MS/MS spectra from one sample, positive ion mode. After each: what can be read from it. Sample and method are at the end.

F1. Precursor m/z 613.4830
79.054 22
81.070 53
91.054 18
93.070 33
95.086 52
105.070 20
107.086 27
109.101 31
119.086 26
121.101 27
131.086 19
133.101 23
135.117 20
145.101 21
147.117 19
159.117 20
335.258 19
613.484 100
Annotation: Composition C39H65O5+; not identified further. Class: Glycerolipids. Confidence 1.00. tR 768 s.
Peak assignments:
  79.054: C6H7+
  81.070: C6H9+
  91.054: C7H7+
  93.070: C7H9+
  95.086: C7H11+
  105.070: C8H9+
  107.086: C8H11+
  109.101: C8H13+
  119.086: C9H11+
  121.101: C9H13+
  131.086: C10H11+
  133.101: C10H13+
  135.117: C10H15+
  145.101: C11H13+
  147.117: C11H15+
  159.117: C12H15+
  335.258: C21H35O3+
  613.484: C39H65O5+ precursor

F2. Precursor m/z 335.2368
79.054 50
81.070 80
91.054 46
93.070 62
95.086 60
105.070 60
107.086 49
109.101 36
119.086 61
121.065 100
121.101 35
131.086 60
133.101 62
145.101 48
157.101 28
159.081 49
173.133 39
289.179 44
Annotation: Ion C21H32FO2+; neutral C21H31FO2, RDBE 6; structure open. tR 769 s.
Peak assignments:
  81.070: C6H9+
  91.054: C7H7+
  93.070: C7H9+
  95.086: C7H11+
  105.070: C8H9+
  107.086: C8H11+
  109.101: C8H13+
  119.086: C9H11+
  121.065: C8H9O+
  121.101: C9H13+
  131.086: C10H11+
  133.101: C10H13+
  145.101: C11H13+
  157.101: C12H13+
  173.133: C13H17+

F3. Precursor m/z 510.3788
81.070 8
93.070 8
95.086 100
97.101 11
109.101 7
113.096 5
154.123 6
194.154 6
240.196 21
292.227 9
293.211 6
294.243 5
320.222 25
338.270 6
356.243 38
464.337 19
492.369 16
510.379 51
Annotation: Composition C29H52NO6+; not identified further. Confidence 0.92. tR 769 s.
Peak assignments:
  81.070: C6H9+
  93.070: C7H9+
  95.086: C7H11+
  97.101: C7H13+
  109.101: C8H13+
  113.096: C7H13O+
  154.123: C9H16NO+
  194.154: C12H20NO+
  240.196: C14H26NO2+
  292.227: C18H30NO2+
  293.211: C18H29O3+
  294.243: C18H32NO2+
  320.222: C19H30NO3+
  338.270: C20H36NO3+
  356.243: C19H34NO5+
  464.337: C27H46NO5+ (loss of C2H6O)
  492.369: C29H50NO5+ (loss of H2O)
  510.379: C29H52NO6+ precursor

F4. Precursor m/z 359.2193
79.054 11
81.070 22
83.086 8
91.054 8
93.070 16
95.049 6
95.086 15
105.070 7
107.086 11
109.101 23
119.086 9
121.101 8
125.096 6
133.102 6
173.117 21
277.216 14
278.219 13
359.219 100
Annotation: Composition C20H32NaO4+; not identified further. Another ion of the same compound would help confirm this. Confidence 0.93. tR 771 s.
Peak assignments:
  79.054: C6H7+
  81.070: C6H9+
  83.086: C6H11+
  91.054: C7H7+
  93.070: C7H9+
  95.049: C6H7O+
  95.086: C7H11+
  105.070: C8H9+
  107.086: C8H11+
  109.101: C8H13+
  119.086: C9H11+
  121.101: C9H13+
  125.096: C8H13O+
  133.102: C10H13+
  173.117: C9H17O3+
  277.216: C18H29O2+ (loss of C2H3NaO2)
  359.219: C20H32NaO4+ precursor

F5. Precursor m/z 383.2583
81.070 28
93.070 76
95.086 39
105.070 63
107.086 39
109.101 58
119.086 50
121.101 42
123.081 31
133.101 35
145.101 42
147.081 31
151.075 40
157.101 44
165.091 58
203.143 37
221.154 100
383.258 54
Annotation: Composition C25H35O3+; not identified further. Confidence 1.00. tR 773 s.
Peak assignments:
  81.070: C6H9+
  93.070: C7H9+
  95.086: C7H11+
  105.070: C8H9+
  107.086: C8H11+
  109.101: C8H13+
  119.086: C9H11+
  121.101: C9H13+
  123.081: C8H11O+
  133.101: C10H13+
  145.101: C11H13+
  147.081: C10H11O+
  151.075: C9H11O2+
  157.101: C12H13+
  165.091: C10H13O2+
  203.143: C14H19O+
  221.154: C14H21O2+
  383.258: C25H35O3+ precursor

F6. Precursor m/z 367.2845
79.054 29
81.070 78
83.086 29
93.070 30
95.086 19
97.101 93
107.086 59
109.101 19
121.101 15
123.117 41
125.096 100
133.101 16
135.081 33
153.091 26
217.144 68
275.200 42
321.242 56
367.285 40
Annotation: Composition C22H39O4+; not identified further. Class: Fatty Acyls. Confidence 0.99. tR 780 s.
Peak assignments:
  79.054: C6H7+
  81.070: C6H9+
  83.086: C6H11+
  93.070: C7H9+
  95.086: C7H11+
  97.101: C7H13+
  107.086: C8H11+
  109.101: C8H13+
  121.101: C9H13+
  123.117: C9H15+
  125.096: C8H13O+
  133.101: C10H13+
  135.081: C9H11O+
  153.091: C9H13O2+
  217.144: C11H21O4+
  321.242: C20H33O3+ (loss of C2H6O)
  367.285: C22H39O4+ precursor

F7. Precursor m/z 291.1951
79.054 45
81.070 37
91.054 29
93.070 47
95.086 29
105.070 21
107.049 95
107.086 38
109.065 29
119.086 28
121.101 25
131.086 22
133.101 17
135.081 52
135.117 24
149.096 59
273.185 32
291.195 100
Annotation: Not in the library, but it fragments like FA 18:4;O offset by -2.0157 = -H2. 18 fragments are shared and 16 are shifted. Formula C18H26O3, [M+H]+. Likely change: two fewer hydrogens (one more ring or double bond). Treat the relationship as a lead only. tR 783 s.
Peak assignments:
  79.054: C6H7+
  81.070: C6H9+
  91.054: C7H7+
  93.070: C7H9+
  95.086: C7H11+
  105.070: C8H9+
  107.049: C7H7O+
  107.086: C8H11+
  109.065: C7H9O+
  119.086: C9H11+
  121.101: C9H13+
  131.086: C10H11+
  133.101: C10H13+
  135.081: C9H11O+
  135.117: C10H15+
  149.096: C10H13O+
  273.185: C18H25O2+ (loss of H2O)
  291.195: C18H27O3+ precursor

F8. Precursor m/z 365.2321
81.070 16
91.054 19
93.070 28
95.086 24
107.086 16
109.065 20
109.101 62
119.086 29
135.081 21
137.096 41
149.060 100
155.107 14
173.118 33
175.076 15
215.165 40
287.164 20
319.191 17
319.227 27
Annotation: Composition C21H33O5+; not identified further. Confidence 0.99. tR 789 s.
Peak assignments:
  81.070: C6H9+
  91.054: C7H7+
  93.070: C7H9+
  95.086: C7H11+
  107.086: C8H11+
  109.065: C7H9O+
  109.101: C8H13+
  119.086: C9H11+
  135.081: C9H11O+
  137.096: C9H13O+
  149.060: C9H9O2+
  155.107: C9H15O2+
  173.118: C9H17O3+
  175.076: C11H11O2+
  215.165: C12H23O3+
  287.164: C18H23O3+ (loss of C3H10O2)
  319.191: C19H27O4+ (loss of C2H6O)
  319.227: C20H31O3+ (loss of CH2O2)

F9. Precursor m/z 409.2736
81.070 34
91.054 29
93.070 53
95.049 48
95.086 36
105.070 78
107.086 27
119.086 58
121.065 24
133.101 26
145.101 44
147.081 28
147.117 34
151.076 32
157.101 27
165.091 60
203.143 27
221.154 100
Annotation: Ion C27H37O3+, likely [M+H]+ of C27H36O3; structure open. Class: Prenol lipids. Confidence 0.82. tR 790 s.
Ranked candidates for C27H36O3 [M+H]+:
  Apo-10'-violaxanthal, CC(C=CC=O)=CC=CC=C(C)C=CC=C(C)C=CC12OC1(C)CC(O)CC2(C)C (0.23)
  CC(C=CC=O)=CC=CC=C(C)C=CC=C(C)C1C=C2C(C)(C)CC(O)CC2(C)O1 (in silico) (0.05)
  CC(=O)CCCC(C)(C)C(=O)C=CC(C)=CC=CC(C)=CC=CC=C(C)C=CC=O (0.03)
  other (0.69)
Peak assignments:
  81.070: C6H9+
  91.054: C7H7+
  93.070: C7H9+
  95.049: C6H7O+
  95.086: C7H11+
  105.070: C8H9+
  107.086: C8H11+
  119.086: C9H11+
  121.065: C8H9O+
  133.101: C10H13+
  145.101: C11H13+
  147.081: C10H11O+
  147.117: C11H15+
  151.076: C9H11O2+
  157.101: C12H13+
  165.091: C10H13O2+
  203.143: C14H19O+
  221.154: C14H21O2+

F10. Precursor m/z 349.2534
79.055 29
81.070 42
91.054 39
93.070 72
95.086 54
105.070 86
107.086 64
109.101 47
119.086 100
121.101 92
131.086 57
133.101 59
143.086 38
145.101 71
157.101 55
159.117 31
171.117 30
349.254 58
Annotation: Composition C25H33O+; not identified further. Confidence 0.91. tR 804 s.
Ranked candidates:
  CC(C=O)=CC=CC=C(C)C=CC=C(C)C=CC1C(C)=CC(O)CC1(C)C as [M+H-H2O]+ (0.09)
  CC(C=O)=CC=CC=C(C)C=CC=C(C)C=CC1C(C)=CC=CC1(C)C as [M+H]+ (in silico) (0.04)
  CC(C)=CC=CC(C)=CC=CC(C)=CC=CC=C(C)C=CC=C(C)C=O as [M+H]+ (in silico) (0.03)
  other (0.84)
Peak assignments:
  79.055: C6H7+
  81.070: C6H9+
  91.054: C7H7+
  93.070: C7H9+
  95.086: C7H11+
  105.070: C8H9+
  107.086: C8H11+
  109.101: C8H13+
  119.086: C9H11+
  121.101: C9H13+
  131.086: C10H11+
  133.101: C10H13+
  143.086: C11H11+
  145.101: C11H13+
  157.101: C12H13+
  159.117: C12H15+
  171.117: C13H15+
  349.254: C25H33O+ precursor

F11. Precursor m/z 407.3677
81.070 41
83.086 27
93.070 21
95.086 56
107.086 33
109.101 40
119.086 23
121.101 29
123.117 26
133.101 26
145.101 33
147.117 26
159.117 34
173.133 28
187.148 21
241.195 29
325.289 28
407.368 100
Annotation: Composition C30H47+; not identified further. Confidence 0.97. tR 811 s.
Peak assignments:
  81.070: C6H9+
  83.086: C6H11+
  93.070: C7H9+
  95.086: C7H11+
  107.086: C8H11+
  109.101: C8H13+
  119.086: C9H11+
  121.101: C9H13+
  123.117: C9H15+
  133.101: C10H13+
  145.101: C11H13+
  147.117: C11H15+
  159.117: C12H15+
  173.133: C13H17+
  187.148: C14H19+
  241.195: C18H25+
  325.289: C24H37+ (loss of C6H10)
  407.368: C30H47+ precursor

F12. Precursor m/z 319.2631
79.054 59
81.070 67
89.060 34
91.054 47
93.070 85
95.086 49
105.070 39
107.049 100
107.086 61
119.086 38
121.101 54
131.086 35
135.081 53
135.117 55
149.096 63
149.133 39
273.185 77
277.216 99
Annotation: Composition C21H35O2+; not identified further. Confidence 0.98. tR 811 s.
Peak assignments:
  79.054: C6H7+
  81.070: C6H9+
  91.054: C7H7+
  93.070: C7H9+
  95.086: C7H11+
  105.070: C8H9+
  107.049: C7H7O+
  107.086: C8H11+
  119.086: C9H11+
  121.101: C9H13+
  131.086: C10H11+
  135.081: C9H11O+
  135.117: C10H15+
  149.096: C10H13O+
  149.133: C11H17+
  277.216: C18H29O2+ (loss of C3H6)

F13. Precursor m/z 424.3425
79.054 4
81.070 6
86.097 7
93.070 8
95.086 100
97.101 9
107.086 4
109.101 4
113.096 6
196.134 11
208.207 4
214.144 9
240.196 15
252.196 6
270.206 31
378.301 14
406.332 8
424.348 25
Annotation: Composition C25H46NO4+; not identified further. Confidence 0.99. tR 817 s.
Peak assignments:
  81.070: C6H9+
  86.097: C5H12N+
  93.070: C7H9+
  95.086: C7H11+
  97.101: C7H13+
  107.086: C8H11+
  113.096: C7H13O+
  196.134: C11H18NO2+
  208.207: C14H26N+
  214.144: C11H20NO3+
  240.196: C14H26NO2+
  252.196: C15H26NO2+
  270.206: C15H28NO3+
  378.301: C23H40NO3+ (loss of C2H6O)
  406.332: C25H44NO3+ (loss of H2O)

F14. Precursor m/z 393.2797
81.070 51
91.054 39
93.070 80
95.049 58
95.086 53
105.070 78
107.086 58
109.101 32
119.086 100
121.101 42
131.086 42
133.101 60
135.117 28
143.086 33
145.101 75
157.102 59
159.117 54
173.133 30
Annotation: Ion C27H37O2+, likely [M+H]+ of C27H36O2; structure open. Class: Prenol lipids. Confidence 0.75. tR 822 s.
Ranked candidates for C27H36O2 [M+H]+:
  3-hydroxy-10'-apo-alpha-carotenal, CC(C=CC=O)=CC=CC=C(C)C=CC=C(C)C=CC1C(C)=CC(O)CC1(C)C (0.37)
  other (0.63)
Peak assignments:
  81.070: C6H9+
  91.054: C7H7+
  93.070: C7H9+
  95.049: C6H7O+
  95.086: C7H11+
  105.070: C8H9+
  107.086: C8H11+
  109.101: C8H13+
  119.086: C9H11+
  121.101: C9H13+
  131.086: C10H11+
  133.101: C10H13+
  135.117: C10H15+
  143.086: C11H11+
  145.101: C11H13+
  157.102: C12H13+
  159.117: C12H15+
  173.133: C13H17+

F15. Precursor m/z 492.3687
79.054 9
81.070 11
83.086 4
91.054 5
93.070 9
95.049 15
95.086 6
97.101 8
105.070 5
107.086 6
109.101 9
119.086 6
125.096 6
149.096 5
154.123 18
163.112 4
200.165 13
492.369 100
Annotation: Tentative composition C29H50NO5+. Confidence 0.74. tR 823 s.
Peak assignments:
  79.054: C6H7+
  81.070: C6H9+
  83.086: C6H11+
  91.054: C7H7+
  93.070: C7H9+
  95.049: C6H7O+
  95.086: C7H11+
  97.101: C7H13+
  105.070: C8H9+
  107.086: C8H11+
  109.101: C8H13+
  119.086: C9H11+
  125.096: C8H13O+
  149.096: C10H13O+
  154.123: C9H16NO+
  163.112: C11H15O+
  200.165: C11H22NO2+
  492.369: C29H50NO5+ precursor

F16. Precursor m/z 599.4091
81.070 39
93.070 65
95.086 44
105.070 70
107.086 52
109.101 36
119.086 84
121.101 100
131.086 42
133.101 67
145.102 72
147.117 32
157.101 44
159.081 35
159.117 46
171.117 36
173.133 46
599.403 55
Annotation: Not annotated. tR 832 s.

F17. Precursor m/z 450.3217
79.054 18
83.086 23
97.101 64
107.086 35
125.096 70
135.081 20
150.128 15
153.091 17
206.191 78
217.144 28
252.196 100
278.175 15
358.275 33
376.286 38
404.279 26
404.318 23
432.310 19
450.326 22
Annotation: Composition C26H44NO5+; not identified further. Confidence 1.00. tR 834 s.
Peak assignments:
  79.054: C6H7+
  83.086: C6H11+
  97.101: C7H13+
  107.086: C8H11+
  125.096: C8H13O+
  135.081: C9H11O+
  150.128: C10H16N+
  153.091: C9H13O2+
  206.191: C14H24N+
  217.144: C11H21O4+
  252.196: C15H26NO2+
  278.175: C16H24NO3+
  358.275: C23H36NO2+ (loss of C3H8O3)
  376.286: C23H38NO3+ (loss of C3H6O2)
  404.279: C24H38NO4+ (loss of C2H6O)
  404.318: C25H42NO3+ (loss of CH2O2)
  432.310: C26H42NO4+ (loss of H2O)
  450.326: C26H44NO5+ precursor

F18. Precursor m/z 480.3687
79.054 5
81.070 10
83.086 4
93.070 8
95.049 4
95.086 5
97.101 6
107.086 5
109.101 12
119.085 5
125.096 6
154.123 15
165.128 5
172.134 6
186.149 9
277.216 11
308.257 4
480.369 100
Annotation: C28H50NO5+ fits the precursor and fragments; [M+H]+ of C28H49NO5. Structure not assigned. tR 836 s.
Peak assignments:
  79.054: C6H7+
  81.070: C6H9+
  83.086: C6H11+
  93.070: C7H9+
  95.049: C6H7O+
  95.086: C7H11+
  97.101: C7H13+
  107.086: C8H11+
  109.101: C8H13+
  119.085: C9H11+
  125.096: C8H13O+
  154.123: C9H16NO+
  165.128: C11H17O+
  172.134: C9H18NO2+
  186.149: C10H20NO2+
  277.216: C18H29O2+
  308.257: C19H34NO2+
  480.369: C28H50NO5+ precursor

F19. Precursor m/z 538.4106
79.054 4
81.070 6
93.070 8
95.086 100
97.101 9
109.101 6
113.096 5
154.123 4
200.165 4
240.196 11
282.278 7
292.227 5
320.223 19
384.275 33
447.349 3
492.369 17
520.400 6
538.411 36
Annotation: Composition C31H56NO6+; not identified further. Confidence 0.96. tR 836 s.
Peak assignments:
  81.070: C6H9+
  93.070: C7H9+
  95.086: C7H11+
  97.101: C7H13+
  109.101: C8H13+
  113.096: C7H13O+
  240.196: C14H26NO2+
  292.227: C18H30NO2+
  320.223: C19H30NO3+
  384.275: C21H38NO5+
  492.369: C29H50NO5+ (loss of C2H6O)
  520.400: C31H54NO5+ (loss of H2O)
  538.411: C31H56NO6+ precursor

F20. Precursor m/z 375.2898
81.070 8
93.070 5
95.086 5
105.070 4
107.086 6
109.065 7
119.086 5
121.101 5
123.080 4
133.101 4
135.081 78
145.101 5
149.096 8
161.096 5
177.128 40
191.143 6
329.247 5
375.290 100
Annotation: Composition C24H39O3+; not identified further. Class: Fatty Acyls. Confidence 0.96. tR 841 s.
Peak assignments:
  81.070: C6H9+
  93.070: C7H9+
  95.086: C7H11+
  105.070: C8H9+
  107.086: C8H11+
  109.065: C7H9O+
  119.086: C9H11+
  121.101: C9H13+
  123.080: C8H11O+
  133.101: C10H13+
  135.081: C9H11O+
  145.101: C11H13+
  149.096: C10H13O+
  161.096: C11H13O+
  177.128: C12H17O+
  191.143: C13H19O+
  329.247: C22H33O2+ (loss of C2H6O)
  375.290: C24H39O3+ precursor

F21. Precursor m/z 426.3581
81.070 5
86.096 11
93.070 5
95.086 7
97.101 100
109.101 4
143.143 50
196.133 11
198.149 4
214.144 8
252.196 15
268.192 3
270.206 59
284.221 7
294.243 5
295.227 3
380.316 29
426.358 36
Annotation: Composition C25H48NO4+; not identified further. Confidence 0.95. tR 848 s.
Peak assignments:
  81.070: C6H9+
  86.096: C5H12N+
  93.070: C7H9+
  95.086: C7H11+
  97.101: C7H13+
  143.143: C9H19O+
  196.133: C11H18NO2+
  198.149: C11H20NO2+
  214.144: C11H20NO3+
  252.196: C15H26NO2+
  270.206: C15H28NO3+
  284.221: C16H30NO3+
  294.243: C18H32NO2+
  380.316: C23H42NO3+ (loss of C2H6O)
  426.358: C25H48NO4+ precursor

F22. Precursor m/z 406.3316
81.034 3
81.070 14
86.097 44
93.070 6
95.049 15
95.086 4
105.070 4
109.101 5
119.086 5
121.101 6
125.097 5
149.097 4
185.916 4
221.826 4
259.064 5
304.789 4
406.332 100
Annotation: Composition C25H44NO3+; not identified further. Confidence 0.99. tR 875 s.
Peak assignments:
  81.034: C5H5O+
  81.070: C6H9+
  86.097: C5H12N+
  93.070: C7H9+
  95.049: C6H7O+
  95.086: C7H11+
  105.070: C8H9+
  109.101: C8H13+
  119.086: C9H11+
  121.101: C9H13+
  125.097: C8H13O+
  149.097: C10H13O+
  406.332: C25H44NO3+ precursor

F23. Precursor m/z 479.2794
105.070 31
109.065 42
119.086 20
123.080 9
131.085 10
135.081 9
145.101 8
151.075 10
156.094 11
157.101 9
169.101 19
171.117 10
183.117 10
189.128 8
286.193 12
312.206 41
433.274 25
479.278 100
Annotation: Composition C30H39O5+; not identified further. Confidence 0.98. tR 887 s.
Peak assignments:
  105.070: C8H9+
  109.065: C7H9O+
  119.086: C9H11+
  123.080: C8H11O+
  131.085: C10H11+
  135.081: C9H11O+
  145.101: C11H13+
  151.075: C9H11O2+
  156.094: C12H12+•
  157.101: C12H13+
  169.101: C13H13+
  171.117: C13H15+
  183.117: C14H15+
  189.128: C13H17O+
  286.193: C19H26O2+•
  433.274: C29H37O3+ (loss of CH2O2)
  479.278: C30H39O5+ precursor

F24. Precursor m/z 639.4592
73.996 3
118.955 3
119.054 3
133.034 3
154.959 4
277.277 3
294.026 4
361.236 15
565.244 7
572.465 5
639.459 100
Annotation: Not annotated. tR 894 s.

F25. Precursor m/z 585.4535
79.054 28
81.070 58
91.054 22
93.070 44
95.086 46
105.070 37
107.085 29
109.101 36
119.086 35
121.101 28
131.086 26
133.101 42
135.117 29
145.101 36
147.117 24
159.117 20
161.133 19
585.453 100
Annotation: Composition C37H61O5+; not identified further. Confidence 0.97. tR 907 s.
Peak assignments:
  79.054: C6H7+
  81.070: C6H9+
  91.054: C7H7+
  93.070: C7H9+
  95.086: C7H11+
  105.070: C8H9+
  107.085: C8H11+
  109.101: C8H13+
  119.086: C9H11+
  121.101: C9H13+
  131.086: C10H11+
  133.101: C10H13+
  135.117: C10H15+
  145.101: C11H13+
  147.117: C11H15+
  159.117: C12H15+
  161.133: C12H17+
  585.453: C37H61O5+ precursor

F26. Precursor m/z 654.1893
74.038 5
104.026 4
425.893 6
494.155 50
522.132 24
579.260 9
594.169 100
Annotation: No annotation. tR 909 s.

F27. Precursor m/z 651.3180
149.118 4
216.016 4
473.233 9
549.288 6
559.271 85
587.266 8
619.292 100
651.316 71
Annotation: Ion C38H43N4O6+, likely [M+H]+ of C38H42N4O6; structure open. Class: Tetrapyrroles and derivatives. Confidence 0.97. tR 921 s.
Peak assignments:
  149.118: C7H17O3+
  549.288: C34H37N4O3+
  559.271: C35H35N4O3+ (loss of C3H8O3)
  587.266: C36H35N4O4+ (loss of C2H8O2)
  619.292: C37H39N4O5+ (loss of CH4O)
  651.316: C38H43N4O6+ precursor

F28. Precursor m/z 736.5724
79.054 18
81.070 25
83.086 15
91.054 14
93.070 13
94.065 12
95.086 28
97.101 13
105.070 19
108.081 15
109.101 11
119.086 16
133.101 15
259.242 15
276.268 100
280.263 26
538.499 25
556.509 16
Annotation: Ion C43H78NO8+, likely [M+H]+ of C43H77NO8; structure open. Confidence 0.92. tR 928 s.
Peak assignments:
  79.054: C6H7+
  81.070: C6H9+
  83.086: C6H11+
  91.054: C7H7+
  93.070: C7H9+
  94.065: C6H8N+
  95.086: C7H11+
  97.101: C7H13+
  105.070: C8H9+
  108.081: C7H10N+
  109.101: C8H13+
  119.086: C9H11+
  133.101: C10H13+
  259.242: C19H31+
  276.268: C19H34N+
  280.263: C18H34NO+
  538.499: C37H64NO+
  556.509: C37H66NO2+

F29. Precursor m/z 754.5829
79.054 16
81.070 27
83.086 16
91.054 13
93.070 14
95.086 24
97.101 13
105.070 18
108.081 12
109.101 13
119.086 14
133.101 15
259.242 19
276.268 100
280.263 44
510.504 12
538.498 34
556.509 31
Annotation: Ion C43H80NO9+, likely [M+H]+ of C43H79NO9; structure open. Confidence 0.92. tR 930 s.
Peak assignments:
  79.054: C6H7+
  81.070: C6H9+
  83.086: C6H11+
  91.054: C7H7+
  93.070: C7H9+
  95.086: C7H11+
  97.101: C7H13+
  105.070: C8H9+
  108.081: C7H10N+
  109.101: C8H13+
  119.086: C9H11+
  133.101: C10H13+
  259.242: C19H31+
  276.268: C19H34N+
  280.263: C18H34NO+
  510.504: C36H64N+
  556.509: C37H66NO2+

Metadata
Sample origin: Solanum lycopersicum
MS platform: Q Exactive
Study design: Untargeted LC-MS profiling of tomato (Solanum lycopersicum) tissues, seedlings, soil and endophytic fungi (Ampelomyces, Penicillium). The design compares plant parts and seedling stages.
This injection: time: 24h; material: Seedling; extract: methanol-water (1:1); method: Scherzo column, positive ESI, Q Exactive
Project: Tomato Endophyte Positive Mode
Tags: Tomato, Endophyte
